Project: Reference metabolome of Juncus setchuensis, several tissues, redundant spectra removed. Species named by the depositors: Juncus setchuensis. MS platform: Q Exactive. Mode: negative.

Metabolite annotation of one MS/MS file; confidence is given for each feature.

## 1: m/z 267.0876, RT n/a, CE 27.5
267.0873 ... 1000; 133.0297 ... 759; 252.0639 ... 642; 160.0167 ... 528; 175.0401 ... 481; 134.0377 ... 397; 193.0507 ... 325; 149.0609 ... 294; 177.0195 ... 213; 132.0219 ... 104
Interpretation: The ion is C13H15O6-. Likely class: Cinnamic acids and derivatives. Estimated probability 1.00.
Fragment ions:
133.0297 C8H5O2-
134.0377 C8H6O2-•
149.0609 C9H9O2-
175.0401 C10H7O3- (C3H8O3 lost)
177.0195 C9H5O4- (C4H10O2 lost)
193.0507 C10H9O4- (C3H6O2 lost)
252.0639 C12H12O6-•
267.0873 C13H15O6- precursor

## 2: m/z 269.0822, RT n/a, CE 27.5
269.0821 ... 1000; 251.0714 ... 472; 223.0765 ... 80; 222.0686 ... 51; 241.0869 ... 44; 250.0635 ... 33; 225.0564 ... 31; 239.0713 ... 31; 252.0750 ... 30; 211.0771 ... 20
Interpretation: The ion is C16H13O4-. Estimated probability 1.00.
Fragment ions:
211.0771 C14H11O2- (C2H2O2 lost)
222.0686 C15H10O2-•
223.0765 C15H11O2- (CH2O2 lost)
225.0564 C14H9O3- (C2H4O lost)
239.0713 C15H11O3- (CH2O lost)
241.0869 C15H13O3- (CO lost)
251.0714 C16H11O3- (H2O lost)
269.0821 C16H13O4- precursor

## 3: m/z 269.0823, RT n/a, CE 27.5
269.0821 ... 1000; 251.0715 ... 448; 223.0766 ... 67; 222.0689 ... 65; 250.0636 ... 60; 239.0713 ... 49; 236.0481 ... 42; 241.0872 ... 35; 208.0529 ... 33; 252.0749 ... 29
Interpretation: The ion is C16H13O4-. Estimated probability 1.00.
Fragment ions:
222.0689 C15H10O2-•
223.0766 C15H11O2- (CH2O2 lost)
239.0713 C15H11O3- (CH2O lost)
241.0872 C15H13O3- (CO lost)
250.0636 C16H10O3-•
251.0715 C16H11O3- (H2O lost)
269.0821 C16H13O4- precursor

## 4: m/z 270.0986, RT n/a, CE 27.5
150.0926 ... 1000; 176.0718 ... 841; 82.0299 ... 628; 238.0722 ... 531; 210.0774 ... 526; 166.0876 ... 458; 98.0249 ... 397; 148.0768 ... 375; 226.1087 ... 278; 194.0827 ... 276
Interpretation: The ion is C12H16NO6-. Likely class: Carboxylic acids and derivatives. Estimated probability 1.00.
Fragment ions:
82.0299 C4H4NO-
98.0249 C4H4NO2-
148.0768 C9H10NO-
150.0926 C9H12NO-
166.0876 C9H12NO2-
176.0718 C10H10NO2- (C2H6O4 lost)
194.0827 C10H12NO3- (C2H4O3 lost)
210.0774 C10H12NO4- (C2H4O2 lost)
226.1087 C11H16NO4- (CO2 lost)
238.0722 C11H12NO5- (CH4O lost)

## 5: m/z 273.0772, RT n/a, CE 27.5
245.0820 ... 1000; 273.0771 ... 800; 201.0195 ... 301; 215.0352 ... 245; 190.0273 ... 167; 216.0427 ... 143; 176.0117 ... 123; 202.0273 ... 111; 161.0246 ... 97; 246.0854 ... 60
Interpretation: Likely formula C15H14O5 ([M-H]-, ion C15H13O5-). Estimated probability 0.99.
Fragment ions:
161.0246 C9H5O3-
190.0273 C10H6O4-•
202.0273 C11H6O4-•
215.0352 C12H7O4- (C3H6O lost)
216.0427 C12H8O4-•
245.0820 C14H13O4- (CO lost)
273.0771 C15H13O5- precursor

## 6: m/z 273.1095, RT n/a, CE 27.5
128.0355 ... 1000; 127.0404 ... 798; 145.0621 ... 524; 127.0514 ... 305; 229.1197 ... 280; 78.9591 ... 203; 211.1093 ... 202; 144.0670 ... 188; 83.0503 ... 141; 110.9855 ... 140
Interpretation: Likely formula C11H18N2O6 ([M-H]-, ion C11H17N2O6-). Likely class: Carboxylic acids and derivatives. Estimated probability 1.00.
Fragment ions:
83.0503 C5H7O-
127.0404 C6H7O3-
127.0514 C5H7N2O2-
128.0355 C5H6NO3-
144.0670 C6H10NO3-
145.0621 C5H9N2O3-
211.1093 C10H15N2O3- (CH2O3 lost)
229.1197 C10H17N2O4- (CO2 lost)

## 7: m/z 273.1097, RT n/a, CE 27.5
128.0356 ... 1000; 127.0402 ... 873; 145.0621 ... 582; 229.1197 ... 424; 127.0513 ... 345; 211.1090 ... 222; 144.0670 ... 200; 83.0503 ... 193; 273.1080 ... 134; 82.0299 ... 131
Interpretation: Likely formula C11H18N2O6 ([M-H]-, ion C11H17N2O6-). Likely class: Carboxylic acids and derivatives. Estimated probability 1.00.
Fragment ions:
82.0299 C4H4NO-
83.0503 C5H7O-
127.0402 C6H7O3-
127.0513 C5H7N2O2-
128.0356 C5H6NO3-
144.0670 C6H10NO3-
145.0621 C5H9N2O3-
211.1090 C10H15N2O3- (CH2O3 lost)
229.1197 C10H17N2O4- (CO2 lost)
273.1080 C11H17N2O6- precursor

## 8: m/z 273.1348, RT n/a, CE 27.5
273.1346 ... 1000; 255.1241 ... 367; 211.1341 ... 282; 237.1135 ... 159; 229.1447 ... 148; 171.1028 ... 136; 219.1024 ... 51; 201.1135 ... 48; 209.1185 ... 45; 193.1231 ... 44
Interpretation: The ion is C13H21O6-. Estimated probability 1.00.
Fragment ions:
171.1028 C9H15O3-
193.1231 C12H17O2- (CH4O4 lost)
201.1135 C10H17O4- (C3H4O2 lost)
209.1185 C12H17O3- (CH2O2 + H2O lost)
211.1341 C12H19O3- (CH2O3 lost)
219.1024 C13H15O3- (3 H2O lost)
229.1447 C12H21O4- (CO2 lost)
237.1135 C13H17O4- (2 H2O lost)
255.1241 C13H19O5- (H2O lost)
273.1346 C13H21O6- precursor

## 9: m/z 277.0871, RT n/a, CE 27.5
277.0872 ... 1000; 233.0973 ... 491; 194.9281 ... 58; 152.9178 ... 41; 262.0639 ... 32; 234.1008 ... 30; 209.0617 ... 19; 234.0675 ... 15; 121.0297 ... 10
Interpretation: Likely formula C18H14O3 ([M-H]-, ion C18H13O3-). Estimated probability 0.94.
Fragment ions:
233.0973 C17H13O- (CO2 lost)
277.0872 C18H13O3- precursor

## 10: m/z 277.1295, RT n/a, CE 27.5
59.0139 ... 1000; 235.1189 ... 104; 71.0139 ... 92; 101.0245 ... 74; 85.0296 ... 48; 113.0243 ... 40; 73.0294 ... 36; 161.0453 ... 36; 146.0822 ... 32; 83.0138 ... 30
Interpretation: Likely formula C12H22O7 ([M-H]-, ion C12H21O7-). Estimated probability 0.95.
Fragment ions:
59.0139 C2H3O2-
71.0139 C3H3O2-
85.0296 C4H5O2-
101.0245 C4H5O3-
113.0243 C5H5O3-
235.1189 C10H19O6- (C2H2O lost)

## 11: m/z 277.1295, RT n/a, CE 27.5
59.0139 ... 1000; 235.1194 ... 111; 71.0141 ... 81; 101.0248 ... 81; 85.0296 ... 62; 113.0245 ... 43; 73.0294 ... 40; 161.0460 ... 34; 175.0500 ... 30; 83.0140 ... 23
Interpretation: Likely formula C12H22O7 ([M-H]-, ion C12H21O7-). Estimated probability 0.96.
Fragment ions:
59.0139 C2H3O2-
71.0141 C3H3O2-
73.0294 C3H5O2-
85.0296 C4H5O2-
101.0248 C4H5O3-
113.0245 C5H5O3-
235.1194 C10H19O6- (C2H2O lost)

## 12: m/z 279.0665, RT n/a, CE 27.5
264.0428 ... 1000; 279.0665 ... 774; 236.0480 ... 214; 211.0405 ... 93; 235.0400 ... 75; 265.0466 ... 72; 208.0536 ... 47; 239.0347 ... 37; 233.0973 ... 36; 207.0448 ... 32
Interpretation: Likely formula C17H12O4 ([M-H]-, ion C17H11O4-). Estimated probability 0.99.
Fragment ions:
211.0405 C13H7O3- (C4H4O lost)
236.0480 C15H8O3-•
279.0665 C17H11O4- precursor

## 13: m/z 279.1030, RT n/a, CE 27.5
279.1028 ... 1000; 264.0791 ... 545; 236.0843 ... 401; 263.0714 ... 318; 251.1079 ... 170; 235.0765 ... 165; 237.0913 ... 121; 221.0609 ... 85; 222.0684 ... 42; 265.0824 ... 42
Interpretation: The ion is C18H15O3-. Estimated probability 1.00.
Fragment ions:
221.0609 C15H9O2- (C3H6O lost)
235.0765 C16H11O2- (C2H4O lost)
236.0843 C16H12O2-•
251.1079 C17H15O2- (CO lost)
263.0714 C17H11O3- (CH4 lost)
264.0791 C17H12O3-•
279.1028 C18H15O3- precursor

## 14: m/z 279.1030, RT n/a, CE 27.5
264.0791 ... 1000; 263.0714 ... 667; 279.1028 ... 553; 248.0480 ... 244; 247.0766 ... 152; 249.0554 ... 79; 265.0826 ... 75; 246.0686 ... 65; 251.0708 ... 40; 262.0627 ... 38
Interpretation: The ion is C18H15O3-. Estimated probability 1.00.
Fragment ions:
247.0766 C17H11O2- (CH4O lost)
249.0554 C16H9O3- (C2H6 lost)
263.0714 C17H11O3- (CH4 lost)
264.0791 C17H12O3-•
279.1028 C18H15O3- precursor

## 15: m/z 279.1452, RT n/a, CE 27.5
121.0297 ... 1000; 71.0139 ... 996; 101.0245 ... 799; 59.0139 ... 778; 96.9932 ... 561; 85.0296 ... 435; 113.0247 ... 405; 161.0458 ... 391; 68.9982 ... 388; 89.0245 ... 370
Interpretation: Likely formula C12H24O7 ([M-H]-, ion C12H23O7-). Estimated probability 0.95.
Fragment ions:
59.0139 C2H3O2-
68.9982 C3HO2-
71.0139 C3H3O2-
85.0296 C4H5O2-
89.0245 C3H5O3-
96.9932 C4HO3-
101.0245 C4H5O3-
113.0247 C5H5O3-
121.0297 C7H5O2-
161.0458 C6H9O5-

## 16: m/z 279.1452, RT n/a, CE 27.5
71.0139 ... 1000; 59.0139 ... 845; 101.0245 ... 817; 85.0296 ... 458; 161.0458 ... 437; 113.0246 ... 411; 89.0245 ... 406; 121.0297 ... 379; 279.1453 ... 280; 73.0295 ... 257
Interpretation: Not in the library, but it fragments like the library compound (CCCCCOC1(CO)OCC(O)C(O)C1O) offset by +30.0106 = +CH2O. Formula C12H24O7, [M-H]-. Treat the relationship as a lead only.
Fragment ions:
59.0139 C2H3O2-
71.0139 C3H3O2-
73.0295 C3H5O2-
85.0296 C4H5O2-
89.0245 C3H5O3-
101.0245 C4H5O3-
113.0246 C5H5O3-
161.0458 C6H9O5-
279.1453 C12H23O7- precursor

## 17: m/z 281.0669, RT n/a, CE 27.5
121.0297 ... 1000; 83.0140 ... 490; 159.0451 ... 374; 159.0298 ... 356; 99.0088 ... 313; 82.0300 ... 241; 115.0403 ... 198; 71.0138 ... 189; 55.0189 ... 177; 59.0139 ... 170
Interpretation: The ion is C13H13O7-. Estimated probability 0.99.
Fragment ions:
55.0189 C3H3O-
59.0139 C2H3O2-
71.0138 C3H3O2-
83.0140 C4H3O2-
99.0088 C4H3O3-
115.0403 C5H7O3-
121.0297 C7H5O2-
159.0298 C6H7O5-
159.0451 C10H7O2-

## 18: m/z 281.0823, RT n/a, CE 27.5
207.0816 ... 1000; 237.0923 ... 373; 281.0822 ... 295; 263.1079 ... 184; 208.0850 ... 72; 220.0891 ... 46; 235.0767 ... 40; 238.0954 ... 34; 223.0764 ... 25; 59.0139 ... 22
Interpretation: Likely formula C17H14O4 ([M-H]-, ion C17H13O4-). Estimated probability 0.98.
Fragment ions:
207.0816 C15H11O- (C2H2O3 lost)
235.0767 C16H11O2- (CH2O2 lost)
237.0923 C16H13O2- (CO2 lost)
281.0822 C17H13O4- precursor

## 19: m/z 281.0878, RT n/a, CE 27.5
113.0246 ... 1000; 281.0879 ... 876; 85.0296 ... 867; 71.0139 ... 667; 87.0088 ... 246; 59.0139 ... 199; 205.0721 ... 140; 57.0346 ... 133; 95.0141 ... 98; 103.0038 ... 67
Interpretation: The ion is C10H17O9-. Estimated probability 1.00.
Fragment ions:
57.0346 C3H5O-
59.0139 C2H3O2-
71.0139 C3H3O2-
85.0296 C4H5O2-
87.0088 C3H3O3-
95.0141 C5H3O2-
103.0038 C3H3O4-
113.0246 C5H5O3-
205.0721 C8H13O6- (C2H4O3 lost)
281.0879 C10H17O9- precursor

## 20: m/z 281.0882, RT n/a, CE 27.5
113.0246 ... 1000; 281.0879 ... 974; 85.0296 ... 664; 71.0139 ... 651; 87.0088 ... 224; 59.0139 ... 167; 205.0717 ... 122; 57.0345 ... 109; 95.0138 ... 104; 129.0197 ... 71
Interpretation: The ion is C10H17O9-. Estimated probability 1.00.
Fragment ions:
57.0345 C3H5O-
59.0139 C2H3O2-
71.0139 C3H3O2-
85.0296 C4H5O2-
87.0088 C3H3O3-
95.0138 C5H3O2-
113.0246 C5H5O3-
129.0197 C5H5O4-
205.0717 C8H13O6- (C2H4O3 lost)
281.0879 C10H17O9- precursor

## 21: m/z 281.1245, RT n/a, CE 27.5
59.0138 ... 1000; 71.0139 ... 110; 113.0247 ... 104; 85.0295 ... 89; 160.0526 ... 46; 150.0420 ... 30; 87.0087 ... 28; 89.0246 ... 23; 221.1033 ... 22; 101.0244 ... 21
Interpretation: The ion is C11H21O8-. Estimated probability 1.00.
Fragment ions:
59.0138 C2H3O2-
71.0139 C3H3O2-
85.0295 C4H5O2-
113.0247 C5H5O3-

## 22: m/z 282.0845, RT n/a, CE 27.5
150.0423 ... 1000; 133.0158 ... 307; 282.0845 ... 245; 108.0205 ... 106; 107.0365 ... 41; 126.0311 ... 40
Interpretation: Level 2: Guanosine | C10H13N5O5 | [M-H]- | N=c1nc(O)c2ncn(C3OC(CO)C(O)C3O)c2[nH]1. (Purine nucleosides).
Fragment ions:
107.0365 C4H3N4-
108.0205 C4H2N3O-
126.0311 C4H4N3O2-
150.0423 C5H4N5O-
282.0845 C10H12N5O5- precursor

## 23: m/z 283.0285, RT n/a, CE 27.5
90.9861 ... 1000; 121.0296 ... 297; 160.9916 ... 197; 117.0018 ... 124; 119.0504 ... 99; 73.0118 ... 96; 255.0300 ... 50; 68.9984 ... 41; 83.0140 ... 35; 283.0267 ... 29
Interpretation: Likely formula C12H12O6S ([M-H]-, ion C12H11O6S-). Likely class: Benzene and substituted derivatives. Estimated probability 0.99.
Fragment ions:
68.9984 C3HO2-
73.0118 C3H5S-
90.9861 C2H3O2S-
117.0018 C4H5O2S-
119.0504 C8H7O-
121.0296 C7H5O2-
160.9916 C5H5O4S-
283.0267 C12H11O6S- precursor

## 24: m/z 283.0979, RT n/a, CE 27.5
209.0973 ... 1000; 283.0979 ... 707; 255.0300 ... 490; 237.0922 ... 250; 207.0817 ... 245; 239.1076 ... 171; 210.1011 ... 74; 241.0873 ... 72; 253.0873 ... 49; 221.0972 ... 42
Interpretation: The ion is C17H15O4-. Estimated probability 0.99.
Fragment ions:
207.0817 C15H11O- (C2H4O3 lost)
209.0973 C15H13O- (C2H2O3 lost)
221.0972 C16H13O- (CH2O3 lost)
237.0922 C16H13O2- (CH2O2 lost)
239.1076 C16H15O2- (CO2 lost)
241.0873 C15H13O3- (C2H2O lost)
253.0873 C16H13O3- (CH2O lost)
283.0979 C17H15O4- precursor

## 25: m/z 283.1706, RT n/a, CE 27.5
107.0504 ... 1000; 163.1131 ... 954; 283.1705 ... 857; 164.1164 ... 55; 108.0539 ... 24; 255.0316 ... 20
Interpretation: Likely formula C19H24O2 ([M-H]-, ion C19H23O2-). Likely class: Benzene and substituted derivatives. Estimated probability 1.00.
Fragment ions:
107.0504 C7H7O-
163.1131 C11H15O-
283.1705 C19H23O2- precursor
Chance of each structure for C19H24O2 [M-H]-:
Cc1ccc(O)c(Cc2cc(C)cc(C(C)(C)C)c2O)c1, p=0.39
3-butyl-2-[(2-hydroxy-5-methylphenyl)methyl]-4-methylphenol, CCCCc1c(C)ccc(O)c1Cc1cc(C)ccc1O, p=0.03
none of these, p=0.58

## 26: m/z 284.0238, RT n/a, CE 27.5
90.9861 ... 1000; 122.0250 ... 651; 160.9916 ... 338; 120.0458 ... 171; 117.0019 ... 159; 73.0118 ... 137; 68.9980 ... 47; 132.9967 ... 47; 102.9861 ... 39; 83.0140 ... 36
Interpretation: Best ion formula, uncertain: C11H10NO6S-. Estimated probability 0.79.
Fragment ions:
68.9980 C3HO2-
73.0118 C3H5S-
90.9861 C2H3O2S-
117.0019 C4H5O2S-
120.0458 C7H6NO-
122.0250 C6H4NO2-
132.9967 C4H5O3S-
160.9916 C5H5O4S-

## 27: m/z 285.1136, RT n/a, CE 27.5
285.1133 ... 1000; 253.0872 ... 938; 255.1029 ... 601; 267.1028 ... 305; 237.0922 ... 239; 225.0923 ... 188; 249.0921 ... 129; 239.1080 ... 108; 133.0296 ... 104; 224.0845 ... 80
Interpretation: The ion is C17H17O4-. Estimated probability 1.00.
Fragment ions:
133.0296 C8H5O2-
225.0923 C15H13O2- (C2H4O2 lost)
237.0922 C16H13O2- (CH4O2 lost)
239.1080 C16H15O2- (CH2O2 lost)
249.0921 C17H13O2- (2 H2O lost)
253.0872 C16H13O3- (CH4O lost)
255.1029 C16H15O3- (CH2O lost)
267.1028 C17H15O3- (H2O lost)
285.1133 C17H17O4- precursor

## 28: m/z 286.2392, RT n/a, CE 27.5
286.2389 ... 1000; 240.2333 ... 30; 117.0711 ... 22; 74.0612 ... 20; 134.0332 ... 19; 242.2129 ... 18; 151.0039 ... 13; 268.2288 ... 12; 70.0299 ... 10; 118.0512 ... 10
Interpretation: The ion is C16H32NO3-. Estimated probability 1.00.
Fragment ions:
70.0299 C3H4NO-
74.0612 C3H8NO-
117.0711 C9H9-
118.0512 C4H8NO3-
240.2333 C15H30NO- (CH2O2 lost)
242.2129 C14H28NO2- (C2H4O lost)
268.2288 C16H30NO2- (H2O lost)
286.2389 C16H32NO3- precursor

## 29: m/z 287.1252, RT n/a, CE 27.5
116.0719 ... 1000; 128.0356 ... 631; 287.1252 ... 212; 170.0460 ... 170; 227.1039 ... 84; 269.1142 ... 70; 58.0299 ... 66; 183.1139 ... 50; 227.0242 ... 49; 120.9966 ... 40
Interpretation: Likely formula C12H20N2O6 ([M-H]-, ion C12H19N2O6-). Likely class: Carboxylic acids and derivatives. Estimated probability 0.99.
Fragment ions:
58.0299 C2H4NO-
116.0719 C5H10NO2-
128.0356 C5H6NO3-
170.0460 C7H8NO4-
183.1139 C9H15N2O2-
227.1039 C10H15N2O4- (C2H4O2 lost)
269.1142 C12H17N2O5- (H2O lost)
287.1252 C12H19N2O6- precursor
Chance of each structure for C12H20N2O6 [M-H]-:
CC(=O)NC(CCC(=O)NC(C(=O)O)C(C)C)C(=O)O (in silico), p=0.11
CC(=O)NC(CCC(=O)O)C(=O)NC(C(=O)O)C(C)C (in silico), p=0.05
none of these, p=0.84

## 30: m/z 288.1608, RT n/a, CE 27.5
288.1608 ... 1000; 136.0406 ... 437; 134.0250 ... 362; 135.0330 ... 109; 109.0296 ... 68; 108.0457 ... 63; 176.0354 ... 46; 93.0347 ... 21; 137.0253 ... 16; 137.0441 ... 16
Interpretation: Likely formula C17H23NO3 ([M-H]-, ion C17H22NO3-). Estimated probability 0.97.
Fragment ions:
93.0347 C6H5O-
108.0457 C6H6NO-
109.0296 C6H5O2-
134.0250 C7H4NO2-
135.0330 C7H5NO2-•
136.0406 C7H6NO2-
176.0354 C9H6NO3-
288.1608 C17H22NO3- precursor

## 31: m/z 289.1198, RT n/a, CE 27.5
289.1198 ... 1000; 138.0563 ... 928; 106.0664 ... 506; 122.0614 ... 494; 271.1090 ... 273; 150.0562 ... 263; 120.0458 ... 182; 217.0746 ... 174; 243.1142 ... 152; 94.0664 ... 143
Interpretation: The ion is C15H17N2O4-. Estimated probability 1.00.
Fragment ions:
94.0664 C6H8N-
106.0664 C7H8N-
120.0458 C7H6NO-
122.0614 C7H8NO-
138.0563 C7H8NO2-
150.0562 C8H8NO2-
217.0746 C12H11NO3-•
243.1142 C14H15N2O2- (CH2O2 lost)
271.1090 C15H15N2O3- (H2O lost)
289.1198 C15H17N2O4- precursor

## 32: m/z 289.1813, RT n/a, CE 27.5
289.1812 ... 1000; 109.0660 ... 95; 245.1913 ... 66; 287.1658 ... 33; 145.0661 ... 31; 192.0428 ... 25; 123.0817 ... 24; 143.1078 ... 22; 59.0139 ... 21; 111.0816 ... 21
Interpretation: Likely formula C18H26O3 ([M-H]-, ion C18H25O3-). Estimated probability 0.99.
Fragment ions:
59.0139 C2H3O2-
109.0660 C7H9O-
111.0816 C7H11O-
123.0817 C8H11O-
143.1078 C8H15O2-
145.0661 C10H9O-
245.1913 C17H25O- (CO2 lost)
289.1812 C18H25O3- precursor

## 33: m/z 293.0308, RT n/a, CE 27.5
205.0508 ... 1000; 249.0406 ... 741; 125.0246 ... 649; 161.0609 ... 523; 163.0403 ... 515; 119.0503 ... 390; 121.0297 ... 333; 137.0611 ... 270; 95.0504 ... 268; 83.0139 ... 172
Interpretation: Likely formula C13H10O8 ([M-H]-, ion C13H9O8-). Estimated probability 0.99.
Fragment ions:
83.0139 C4H3O2-
121.0297 C7H5O2-
125.0246 C6H5O3-
161.0609 C10H9O2-
163.0403 C9H7O3-
205.0508 C11H9O4- (C2O4 lost)
249.0406 C12H9O6- (CO2 lost)

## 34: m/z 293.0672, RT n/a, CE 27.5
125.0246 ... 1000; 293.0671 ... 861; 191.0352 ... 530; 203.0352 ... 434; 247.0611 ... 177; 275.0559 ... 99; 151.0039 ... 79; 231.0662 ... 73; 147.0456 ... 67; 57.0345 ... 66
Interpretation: The ion is C14H13O7-. Likely class: Benzopyrans. Estimated probability 1.00.
Fragment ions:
57.0345 C3H5O-
125.0246 C6H5O3-
147.0456 C9H7O2-
191.0352 C10H7O4-
203.0352 C11H7O4- (C3H6O3 lost)
231.0662 C13H11O4- (CH2O3 lost)
247.0611 C13H11O5- (CH2O2 lost)
275.0559 C14H11O6- (H2O lost)
293.0671 C14H13O7- precursor

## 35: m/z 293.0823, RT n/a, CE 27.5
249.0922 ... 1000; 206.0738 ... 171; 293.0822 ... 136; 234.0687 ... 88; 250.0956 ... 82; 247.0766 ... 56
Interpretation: The ion is C18H13O4-. Estimated probability 1.00.
Fragment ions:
206.0738 C15H10O-•
247.0766 C17H11O2- (CH2O2 lost)
249.0922 C17H13O2- (CO2 lost)
293.0822 C18H13O4- precursor

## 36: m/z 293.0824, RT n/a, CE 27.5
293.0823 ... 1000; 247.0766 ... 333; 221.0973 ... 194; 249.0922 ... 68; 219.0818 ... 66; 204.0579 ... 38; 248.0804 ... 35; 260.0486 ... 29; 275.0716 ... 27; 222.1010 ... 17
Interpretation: The ion is C18H13O4-. Estimated probability 0.99.
Fragment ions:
204.0579 C15H8O-•
219.0818 C16H11O- (C2H2O3 lost)
221.0973 C16H13O- (C2O3 lost)
247.0766 C17H11O2- (CH2O2 lost)
249.0922 C17H13O2- (CO2 lost)
275.0716 C18H11O3- (H2O lost)
293.0823 C18H13O4- precursor

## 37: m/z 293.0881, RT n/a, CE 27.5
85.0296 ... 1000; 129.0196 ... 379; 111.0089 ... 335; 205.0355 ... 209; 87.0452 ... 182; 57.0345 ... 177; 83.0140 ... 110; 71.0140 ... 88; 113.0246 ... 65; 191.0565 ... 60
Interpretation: Likely formula C11H18O9 ([M-H]-, ion C11H17O9-). Estimated probability 0.96.
Fragment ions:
57.0345 C3H5O-
71.0140 C3H3O2-
83.0140 C4H3O2-
85.0296 C4H5O2-
87.0452 C4H7O2-
111.0089 C5H3O3-
113.0246 C5H5O3-
129.0196 C5H5O4-
191.0565 C7H11O6-
205.0355 C7H9O7- (C4H8O2 lost)

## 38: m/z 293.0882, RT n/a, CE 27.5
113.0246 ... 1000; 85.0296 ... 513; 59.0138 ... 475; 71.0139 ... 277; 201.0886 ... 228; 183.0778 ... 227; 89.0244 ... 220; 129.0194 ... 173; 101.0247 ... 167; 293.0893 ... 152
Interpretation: Best ion formula, uncertain: C11H17O9-. Estimated probability 0.66.
Fragment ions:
59.0138 C2H3O2-
71.0139 C3H3O2-
85.0296 C4H5O2-
89.0244 C3H5O3-
101.0247 C4H5O3-
113.0246 C5H5O3-
129.0194 C5H5O4-
293.0893 C11H17O9- precursor
